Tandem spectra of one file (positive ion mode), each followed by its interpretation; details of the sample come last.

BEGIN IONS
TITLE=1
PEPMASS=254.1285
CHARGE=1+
57.071 5 C4H9+
69.070 6 C5H9+
80.948 5
82.945 5
83.086 8 C6H11+
94.065 24 C6H8N+
95.086 5 C7H11+
97.101 6
98.984 5
118.065 52 C8H8N+
119.061 29 C7H7N2+
119.068 5
136.076 17 C8H10NO+
162.066 9 C8H8N3O+
195.091 51 C13H11N2+
196.095 5
197.116 5
212.118 100 C13H14N3+
213.121 17
254.128 11 C15H16N3O+ (precursor)
END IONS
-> C15H16N3O+; most likely C15H15N3O as [M+H]+. No structure assigned. Likely class: Benzene and substituted derivatives. Confidence 0.91. RT = 27 s.
Chance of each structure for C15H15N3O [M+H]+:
  N-(N,N'-diphenylcarbamimidoyl)acetamide, CC(=O)NC(=Nc1ccccc1)Nc1ccccc1 (0.12)
  CC(=O)N(C(N)=Nc1ccccc1)c1ccccc1 (in silico) (0.04)
  not listed (0.84)

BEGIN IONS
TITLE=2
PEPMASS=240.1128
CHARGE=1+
94.065 76 C6H8N+
95.069 7
104.050 13 C7H6N+
119.060 93 C7H7N2+
120.064 6
122.060 44 C7H8NO+
137.071 19 C7H9N2O+
147.055 19 C8H7N2O+
156.954 7
195.091 100 C13H11N2+
196.095 14
212.118 8 C13H14N3+
223.086 37 C14H11N2O+
224.090 5
240.113 59 C14H14N3O+ (precursor)
END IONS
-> Ion formula C14H14N3O+; adduct and structure open. Confidence 0.99. RT = 28 s

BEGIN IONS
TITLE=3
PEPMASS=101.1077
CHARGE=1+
56.050 1 C3H6N+
57.058 3
58.066 3 C3H8N+
59.061 3 C2H7N2+
60.045 5
60.081 16 C3H10N+
72.081 1 C4H10N+
74.097 5 C4H12N+
83.086 1
86.084 3
101.108 100 C5H13N2+ (precursor)
END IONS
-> Ion formula C5H13N2+; adduct and structure open. Confidence 1.00. RT = 39 s

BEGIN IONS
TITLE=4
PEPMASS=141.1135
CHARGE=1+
58.066 7 C3H8N+
71.061 6 C3H7N2+
79.018 5
85.076 29 C4H9N2+
88.023 3
98.071 18 C4H8N3+
112.087 55 C5H10N3+
113.090 3
116.972 4
141.113 100 C6H13N4+ (precursor)
END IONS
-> [M+H]+, C6H12N4, C1N2CN3CN1CN(C2)C3, Methenamine [level 2] No standard was run, so an isomer is possible. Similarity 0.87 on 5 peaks. RT = 50 s

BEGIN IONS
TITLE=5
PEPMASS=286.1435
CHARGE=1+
90.977 5
97.029 6
107.049 100 C7H7O+ hydroxybenzyl
108.053 7
121.065 4 C8H9O+
137.059 15 C8H9O2+
143.049 18 C10H7O+
145.064 11 C10H9O+
175.075 17 C11H11O2+
178.086 7 C10H12NO2+ from *C1NCCc2cc(OC)c(O)cc21
209.096 5 C15H13O+
237.090 14 C16H13O2+
269.116 64
270.120 13
286.143 41 C17H20NO3+ (precursor)
END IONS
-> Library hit: Coclaurine; C17H19NO3; [M+H]+; COc1cc2c(cc1O)C(Cc1ccc(O)cc1)NCC2. Isomers are not excluded. RT = 57 s

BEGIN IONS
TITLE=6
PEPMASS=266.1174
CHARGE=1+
90.977 5
104.107 5
191.085 8 C15H11+
218.983 5
219.080 33 C16H11O+
234.103 6
249.090 100 C17H13O2+
250.095 28
251.106 21
END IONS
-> Ion formula C17H16NO2+; adduct and structure open. Confidence 1.00. RT = 57 s

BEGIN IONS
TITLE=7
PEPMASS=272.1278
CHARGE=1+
90.977 16
107.049 100 C7H7O+ hydroxybenzyl
108.053 9
123.044 15 C7H7O2+
143.049 6 C10H7O+
145.064 11 C10H9O+
161.059 33 C10H9O2+
162.063 4
237.090 5
255.101 61 C16H15O3+
256.104 13
272.127 31 C16H18NO3+ (precursor)
END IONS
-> Higenamine, C16H17NO3, [M+H]+, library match (level 2). SMILES Oc1ccc(CC2NCCc3cc(O)c(O)cc32)cc1 Isomers are not excluded. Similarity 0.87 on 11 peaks. RT = 57 s

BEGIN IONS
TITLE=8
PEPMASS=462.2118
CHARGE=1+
85.029 13 C4H5O2+
94.065 6 C6H8N+
107.049 37 C7H7O+
112.896 9
121.065 6 C8H9O+
145.064 7 C10H9O+
187.112 8 C13H15O+
189.091 19 C12H13O2+
205.047 9
215.106 16 C14H15O2+
226.122 7
258.148 7
283.132 87 C18H19O3+
284.136 19
300.159 38
301.070 100 C16H13O6+
301.162 8
302.072 11
377.017 12
444.200 29
445.205 9
462.212 28 C24H32NO8+ (precursor)
END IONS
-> Ion formula C24H32NO8+; adduct and structure open. Confidence 0.99. RT = 66 s

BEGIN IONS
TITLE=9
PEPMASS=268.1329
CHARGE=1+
107.049 9 C7H7O+
136.062 27
191.085 27 C15H11+
192.088 5
219.080 100 C16H11O+
220.084 23
236.083 6
237.090 7
248.112 5
249.090 67
250.094 32
251.106 81 C17H15O2+
252.109 17
266.159 14
END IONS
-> Ion formula C17H18NO2+; adduct and structure open. Confidence 1.00. RT = 69 s

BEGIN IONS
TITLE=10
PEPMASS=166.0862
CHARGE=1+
82.014 7
84.960 7
100.025 13
101.025 4
102.022 7
119.019 4
120.081 100 C8H10N+
121.084 10
142.035 5
166.086 16 C9H12NO2+ (precursor)
END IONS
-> Ion formula C9H12NO2+; adduct and structure open. Confidence 1.00. RT = 76 s.
Chance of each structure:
  Cinnamic acid, O=C(O)C=Cc1ccccc1 as [M+NH4]+ (0.30)
  Phenylalanine, NC(Cc1ccccc1)C(=O)O as [M+H]+ (0.16)
  not listed (0.54)

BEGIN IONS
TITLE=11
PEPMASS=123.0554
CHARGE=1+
56.965 32
70.013 43
79.018 100 C5H3O+
88.023 21
100.025 6
123.055 27 C6H7N2O+ (precursor)
END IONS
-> C6H7N2O+; most likely C6H6N2O as [M+H]+. No structure assigned. Confidence 0.94. RT = 77 s.
Chance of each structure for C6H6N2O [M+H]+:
  Nicotinamide, NC(=O)c1cccnc1 (0.41)
  not listed (0.59)

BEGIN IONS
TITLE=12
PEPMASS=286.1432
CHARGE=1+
107.049 100 C7H7O+ hydroxybenzyl
108.053 8
137.059 13 C8H9O2+
143.049 19 C10H7O+
145.065 12 C10H9O+
175.075 16 C11H11O2+
178.086 6 C10H12NO2+ from *C1NCCc2cc(OC)c(O)cc21
209.096 5 C15H13O+
237.090 15 C16H13O2+
269.116 58
270.120 12
286.143 36 C17H20NO3+ (precursor)
END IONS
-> C17H19NO3, seen as [M+H]+. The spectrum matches Coclaurine, COc1cc2c(cc1O)C(Cc1ccc(O)cc1)NCC2 (MSI level 2). RT = 78 s

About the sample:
Organism: Nelumbo nucifera
Mass spectrometer: Q Exactive
Study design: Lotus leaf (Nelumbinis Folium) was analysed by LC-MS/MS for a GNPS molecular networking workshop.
Method: Q Exactive
Material: leaf
Study: Workshop molecular network
Tags: Lotus leaf (Nelumbinis Folium), GNPS
Repository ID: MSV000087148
